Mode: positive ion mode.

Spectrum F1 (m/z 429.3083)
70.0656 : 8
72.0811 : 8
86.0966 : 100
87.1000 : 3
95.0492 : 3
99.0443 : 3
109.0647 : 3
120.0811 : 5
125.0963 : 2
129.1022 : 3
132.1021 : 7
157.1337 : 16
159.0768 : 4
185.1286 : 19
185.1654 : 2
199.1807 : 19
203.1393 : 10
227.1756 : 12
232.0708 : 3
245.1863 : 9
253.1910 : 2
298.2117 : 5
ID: Likely formula C21H40N4O5 ([M+H]+, ion C21H41N4O5+). Estimated probability 0.98. Retention time: 170 s.

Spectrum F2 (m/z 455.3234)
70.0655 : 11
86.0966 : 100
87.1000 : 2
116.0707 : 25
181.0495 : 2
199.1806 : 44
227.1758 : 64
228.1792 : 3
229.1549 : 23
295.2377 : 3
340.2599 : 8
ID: Likely formula C23H42N4O5 ([M+H]+, ion C23H43N4O5+). Estimated probability 1.00. Retention time: 172 s.

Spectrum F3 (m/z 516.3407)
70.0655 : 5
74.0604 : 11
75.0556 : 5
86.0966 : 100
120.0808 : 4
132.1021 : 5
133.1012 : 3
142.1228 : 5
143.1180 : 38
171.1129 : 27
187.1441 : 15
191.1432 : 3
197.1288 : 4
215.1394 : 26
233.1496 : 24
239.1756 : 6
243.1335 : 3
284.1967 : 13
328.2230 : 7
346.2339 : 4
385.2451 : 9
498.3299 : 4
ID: Assigned ions: 143.1180 C7H15N2O+, 86.0966 C5H12N+. Likely formula C24H45N5O7 ([M+H]+, ion C24H46N5O7+). Estimated probability 1.00. Retention time: 176 s.

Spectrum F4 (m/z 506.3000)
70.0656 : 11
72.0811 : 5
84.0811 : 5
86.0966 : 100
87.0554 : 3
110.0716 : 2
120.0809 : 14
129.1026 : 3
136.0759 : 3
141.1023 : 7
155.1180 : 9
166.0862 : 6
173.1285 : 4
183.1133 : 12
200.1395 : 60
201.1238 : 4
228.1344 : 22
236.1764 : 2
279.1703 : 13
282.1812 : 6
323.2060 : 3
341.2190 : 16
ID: Likely formula C25H39N5O6 ([M+H]+, ion C25H40N5O6+). Estimated probability 0.96. Retention time: 182 s.

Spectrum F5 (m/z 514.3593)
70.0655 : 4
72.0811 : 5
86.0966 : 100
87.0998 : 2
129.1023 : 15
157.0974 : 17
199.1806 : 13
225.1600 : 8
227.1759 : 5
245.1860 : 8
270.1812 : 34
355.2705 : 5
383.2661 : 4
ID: Likely formula C25H47N5O6 ([M+H]+, ion C25H48N5O6+). Estimated probability 0.99. Retention time: 182 s.

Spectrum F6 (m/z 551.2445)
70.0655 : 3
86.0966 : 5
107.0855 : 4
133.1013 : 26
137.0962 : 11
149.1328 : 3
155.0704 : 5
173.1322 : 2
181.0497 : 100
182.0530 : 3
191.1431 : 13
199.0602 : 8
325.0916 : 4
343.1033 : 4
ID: Likely formula C28H38O11 ([M+H]+, ion C28H39O11+). Estimated probability 0.97. Retention time: 193 s.
Ranked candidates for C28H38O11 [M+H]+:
COc1cc(C(=O)OCC2OC(OC(C)C=CC3C(C)=CC(=O)CC3(C)C)C(O)C(O)C2O)cc(OC)c1O (in silico): 0.22
other: 0.78

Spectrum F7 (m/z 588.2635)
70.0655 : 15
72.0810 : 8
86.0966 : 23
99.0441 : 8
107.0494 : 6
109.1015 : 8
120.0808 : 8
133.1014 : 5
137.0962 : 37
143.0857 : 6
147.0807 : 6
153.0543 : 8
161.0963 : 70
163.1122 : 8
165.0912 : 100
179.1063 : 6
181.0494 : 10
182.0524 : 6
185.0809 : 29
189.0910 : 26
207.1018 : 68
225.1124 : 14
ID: Ion formula C27H42NO13+; adduct and structure open. Estimated probability 0.99. Retention time: 196 s.

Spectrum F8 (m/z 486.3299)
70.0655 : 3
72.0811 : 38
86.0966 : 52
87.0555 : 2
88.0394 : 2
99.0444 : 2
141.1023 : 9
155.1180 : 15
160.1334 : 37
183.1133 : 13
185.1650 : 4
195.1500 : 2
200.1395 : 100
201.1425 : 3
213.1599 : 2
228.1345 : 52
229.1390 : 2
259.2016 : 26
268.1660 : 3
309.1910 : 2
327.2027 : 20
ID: Fragment formulas: 228.1345 C10H18N3O3+, 200.1395 C9H18N3O2+. Likely formula C23H43N5O6 ([M+H]+, ion C23H44N5O6+). Estimated probability 0.93. Retention time: 197 s.

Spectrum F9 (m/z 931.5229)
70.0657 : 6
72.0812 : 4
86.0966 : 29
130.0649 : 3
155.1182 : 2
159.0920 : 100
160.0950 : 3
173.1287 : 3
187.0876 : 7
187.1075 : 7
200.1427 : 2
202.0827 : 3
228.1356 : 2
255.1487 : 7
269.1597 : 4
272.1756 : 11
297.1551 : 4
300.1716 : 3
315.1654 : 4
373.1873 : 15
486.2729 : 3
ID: Fragments: 272.1756 C16H22N3O+, 187.0876 C11H11N2O+, 159.0920 C10H11N2+, 86.0966 C5H12N+. Ion formula C44H71N10O12+; adduct and structure open. Estimated probability 0.94. Retention time: 198 s.

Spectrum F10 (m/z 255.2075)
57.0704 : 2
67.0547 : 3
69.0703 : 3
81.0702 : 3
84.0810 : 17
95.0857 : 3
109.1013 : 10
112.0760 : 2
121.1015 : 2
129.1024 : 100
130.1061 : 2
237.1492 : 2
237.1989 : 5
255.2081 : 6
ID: Peaks explained: 129.1024 C6H13N2O+, 109.1013 C8H13+, 84.0810 C5H10N+. Ion formula C14H27N2O2+; adduct and structure open. Estimated probability 1.00. Retention time: 231 s.

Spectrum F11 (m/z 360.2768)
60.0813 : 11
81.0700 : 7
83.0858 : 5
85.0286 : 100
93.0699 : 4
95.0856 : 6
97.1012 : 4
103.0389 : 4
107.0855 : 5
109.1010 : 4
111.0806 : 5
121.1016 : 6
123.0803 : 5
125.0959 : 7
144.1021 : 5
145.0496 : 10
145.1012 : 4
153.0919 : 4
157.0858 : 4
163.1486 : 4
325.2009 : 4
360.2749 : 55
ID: Assigned ions: 145.0496 C6H9O4+, 125.0959 C8H13O+, 95.0856 C7H11+, 85.0286 C4H5O2+, 81.0700 C6H9+, 60.0813 C3H10N+. Likely formula C19H37NO5 ([M+H]+, ion C19H38NO5+). Estimated probability 0.92. Retention time: 244 s.

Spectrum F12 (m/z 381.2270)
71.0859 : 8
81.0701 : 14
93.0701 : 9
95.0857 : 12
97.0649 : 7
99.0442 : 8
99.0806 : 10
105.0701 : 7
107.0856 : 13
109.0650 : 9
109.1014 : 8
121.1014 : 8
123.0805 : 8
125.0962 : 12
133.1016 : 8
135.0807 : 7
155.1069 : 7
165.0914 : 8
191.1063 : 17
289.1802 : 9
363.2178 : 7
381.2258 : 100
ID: Main product ions: 191.1063 C12H15O2+, 107.0856 C8H11+, 95.0857 C7H11+, 81.0701 C6H9+. Best ion formula, uncertain: C21H33O6+. Estimated probability 0.64. Retention time: 251 s.

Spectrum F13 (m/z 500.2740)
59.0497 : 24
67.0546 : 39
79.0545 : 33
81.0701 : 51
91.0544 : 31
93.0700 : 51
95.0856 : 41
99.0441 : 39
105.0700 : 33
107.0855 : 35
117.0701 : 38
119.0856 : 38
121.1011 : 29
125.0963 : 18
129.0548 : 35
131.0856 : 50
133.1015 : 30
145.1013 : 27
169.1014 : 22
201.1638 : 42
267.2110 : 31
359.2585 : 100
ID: Ion formula C25H43NO7P+; adduct and structure open. Estimated probability 1.00. Retention time: 258 s.

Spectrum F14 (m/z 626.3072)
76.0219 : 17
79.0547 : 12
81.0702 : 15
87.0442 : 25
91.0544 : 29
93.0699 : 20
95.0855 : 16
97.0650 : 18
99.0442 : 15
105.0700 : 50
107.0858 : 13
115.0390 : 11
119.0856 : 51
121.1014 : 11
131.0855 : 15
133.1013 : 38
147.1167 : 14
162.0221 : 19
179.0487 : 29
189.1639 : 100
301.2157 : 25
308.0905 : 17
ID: Level 2: LTC4 | C30H47N3O9S | [M+H]+ | CCCCCC=CCC=CC=CC=CC(SCC(N=C(O)CCC(N)C(=O)O)C(O)=NCC(=O)O)C(O)CCCC(=O)O Chain, branch and double-bond positions are not determined. Retention time: 259 s.

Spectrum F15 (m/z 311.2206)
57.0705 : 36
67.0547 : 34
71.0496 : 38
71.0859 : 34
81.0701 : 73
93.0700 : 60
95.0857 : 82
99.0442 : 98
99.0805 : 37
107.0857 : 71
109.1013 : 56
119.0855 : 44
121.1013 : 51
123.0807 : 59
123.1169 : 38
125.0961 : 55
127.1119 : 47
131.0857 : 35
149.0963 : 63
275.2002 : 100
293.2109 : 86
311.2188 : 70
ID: [M+H-H2O]+ of C18H32O5. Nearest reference: FA 18:2;O3; the fit is partial. The places of the oxygens and of any double bond are not determined. Retention time: 268 s.

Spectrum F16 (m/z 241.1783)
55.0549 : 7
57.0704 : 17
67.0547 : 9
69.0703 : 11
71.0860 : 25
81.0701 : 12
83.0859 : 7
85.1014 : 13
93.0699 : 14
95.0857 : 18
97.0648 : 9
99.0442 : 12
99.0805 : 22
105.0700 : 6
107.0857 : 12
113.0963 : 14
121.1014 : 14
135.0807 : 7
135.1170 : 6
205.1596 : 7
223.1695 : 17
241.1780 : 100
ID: Level 3: related to the [M+H-H2O]+ ion of 8-hydroxy-8-(3-octyloxiran-2-yl)octanoic acid, CCCCCCCCC1OC1C(O)CCCCCCC(=O)O, with -C4H8 (-56.0626 Da). That gives C14H25O3+. The formula is firmer than the structure. Retention time: 282 s.

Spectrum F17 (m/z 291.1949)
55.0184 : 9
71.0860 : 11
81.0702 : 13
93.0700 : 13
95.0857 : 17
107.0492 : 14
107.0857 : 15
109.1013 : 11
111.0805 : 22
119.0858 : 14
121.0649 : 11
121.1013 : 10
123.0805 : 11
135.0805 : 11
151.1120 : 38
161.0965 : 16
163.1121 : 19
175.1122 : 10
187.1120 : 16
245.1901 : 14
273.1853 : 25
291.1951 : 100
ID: Fragment formulas: 273.1853 C18H25O2+, 163.1121 C11H15O+, 151.1120 C10H15O+, 111.0805 C7H11O+. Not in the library, but it fragments like Isopetasol (CC(C)=C1CC2(C)C(=CC1=O)CCC(O)C2C) offset by +56.0262 = +C3H4O. So [M+H]+ of C18H26O3. The scaffold is a hypothesis. Retention time: 299 s.

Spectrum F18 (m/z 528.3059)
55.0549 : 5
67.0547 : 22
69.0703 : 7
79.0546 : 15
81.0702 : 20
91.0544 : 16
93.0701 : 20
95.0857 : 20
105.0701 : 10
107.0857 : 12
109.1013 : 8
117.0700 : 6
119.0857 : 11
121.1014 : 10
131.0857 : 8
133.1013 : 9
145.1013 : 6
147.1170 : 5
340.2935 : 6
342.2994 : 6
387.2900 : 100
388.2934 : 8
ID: Lipid: LPE 22:5 (C27H46NO7P, [M+H]+). Retention time: 304 s.

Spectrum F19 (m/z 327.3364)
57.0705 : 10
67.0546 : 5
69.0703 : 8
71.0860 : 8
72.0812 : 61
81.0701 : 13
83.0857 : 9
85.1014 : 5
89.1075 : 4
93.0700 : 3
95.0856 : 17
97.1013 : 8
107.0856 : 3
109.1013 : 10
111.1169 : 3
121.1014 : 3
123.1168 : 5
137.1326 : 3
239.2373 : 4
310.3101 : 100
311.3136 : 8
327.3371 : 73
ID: Neutral formula C20H42N2O ([M+H]+); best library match palmitoylputrescine, SMILES CCCCCCCCCCCCCCCC(=O)NCCCCN. The spectrum does not place double bonds or branches. Retention time: 312 s.

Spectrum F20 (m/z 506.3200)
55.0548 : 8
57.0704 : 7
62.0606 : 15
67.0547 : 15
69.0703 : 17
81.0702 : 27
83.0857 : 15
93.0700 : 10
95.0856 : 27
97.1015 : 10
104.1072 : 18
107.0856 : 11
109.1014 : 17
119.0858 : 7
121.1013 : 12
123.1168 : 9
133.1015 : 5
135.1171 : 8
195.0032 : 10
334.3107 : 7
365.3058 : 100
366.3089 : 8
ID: Lipid LPE 20:2 (C25H48NO7P, [M+H]+); chains and positions are not fixed. Estimated probability 0.92. Retention time: 314 s.

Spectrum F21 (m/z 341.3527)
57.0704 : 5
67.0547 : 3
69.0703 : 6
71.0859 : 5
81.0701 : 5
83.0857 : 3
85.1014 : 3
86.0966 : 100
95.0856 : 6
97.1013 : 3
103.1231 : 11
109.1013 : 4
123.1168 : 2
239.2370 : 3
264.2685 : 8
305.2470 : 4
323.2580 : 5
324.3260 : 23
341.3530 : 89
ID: Fragment formulas: 324.3260 C21H42NO+, 264.2685 C18H34N+, 103.1231 C5H15N2+, 95.0856 C7H11+, 86.0966 C5H12N+, 69.0703 C5H9+. Likely formula C21H44N2O ([M+H]+, ion C21H45N2O+). Estimated probability 0.96. Retention time: 315 s.
Ranked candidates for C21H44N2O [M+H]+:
N-(5-aminopentyl)hexadecanamide, CCCCCCCCCCCCCCCC(=O)NCCCCCN (in silico): 0.11
other: 0.89

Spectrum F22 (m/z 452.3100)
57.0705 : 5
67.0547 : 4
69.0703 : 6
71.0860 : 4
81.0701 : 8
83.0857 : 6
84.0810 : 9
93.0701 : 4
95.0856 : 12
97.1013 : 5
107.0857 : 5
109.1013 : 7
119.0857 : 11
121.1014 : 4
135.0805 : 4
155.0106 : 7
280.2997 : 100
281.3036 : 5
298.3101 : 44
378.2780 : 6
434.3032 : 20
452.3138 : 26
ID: Assigned ions: 434.3032 C22H45NO5P+, 298.3101 C19H40NO+, 280.2997 C19H38N+, 119.0857 C9H11+, 95.0856 C7H11+, 84.0810 C5H10N+. Lipid LPE O-17:1 (C22H46NO6P, [M+H]+); chains and positions are not fixed. Estimated probability 0.93. Retention time: 317 s.

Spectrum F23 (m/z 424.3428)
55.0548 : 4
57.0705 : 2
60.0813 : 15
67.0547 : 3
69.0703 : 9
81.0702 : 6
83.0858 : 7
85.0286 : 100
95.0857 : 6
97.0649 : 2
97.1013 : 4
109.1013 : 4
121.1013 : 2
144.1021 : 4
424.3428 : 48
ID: Ion formula C25H46NO4+; adduct and structure open. Estimated probability 1.00. Retention time: 319 s.

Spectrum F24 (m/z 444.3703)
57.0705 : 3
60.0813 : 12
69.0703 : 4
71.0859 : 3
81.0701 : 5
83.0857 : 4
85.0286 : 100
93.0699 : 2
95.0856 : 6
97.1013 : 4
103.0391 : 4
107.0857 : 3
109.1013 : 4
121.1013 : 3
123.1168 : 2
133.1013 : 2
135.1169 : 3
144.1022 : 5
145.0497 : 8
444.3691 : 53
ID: Main product ions: 85.0286 C4H5O2+, 60.0813 C3H10N+. Lipid: CAR 18:0;O (C25H49NO5, [M+H]+). Retention time: 323 s.

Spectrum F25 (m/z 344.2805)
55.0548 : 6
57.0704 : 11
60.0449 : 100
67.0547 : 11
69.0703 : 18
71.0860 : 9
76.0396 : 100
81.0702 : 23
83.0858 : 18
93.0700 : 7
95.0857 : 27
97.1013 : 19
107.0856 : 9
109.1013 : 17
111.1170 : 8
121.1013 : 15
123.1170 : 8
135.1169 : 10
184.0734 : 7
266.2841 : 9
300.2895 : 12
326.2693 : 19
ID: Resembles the [M+H]+ spectrum of 3-hydroxyhexadecanoyl glycine (CCCCCCCCCCCCCC(O)CC(=O)NCC(=O)O, m/z 330.2639); the precursor differs by +CH2. So [M+H]+ of C19H37NO4. The formula is firmer than the structure. Retention time: 323 s.

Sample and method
Organism: Homo sapiens
MS platform: Q Exactive
Preparation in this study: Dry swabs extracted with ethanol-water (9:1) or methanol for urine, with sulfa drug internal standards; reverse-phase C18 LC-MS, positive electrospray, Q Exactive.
Extract: ethanol-water (9:1)
Clinical group: healthy
Material: vagina
Method: C18 positive ESI, Q Exactive
Title: Amerindians UrbanizationGradient
MassIVE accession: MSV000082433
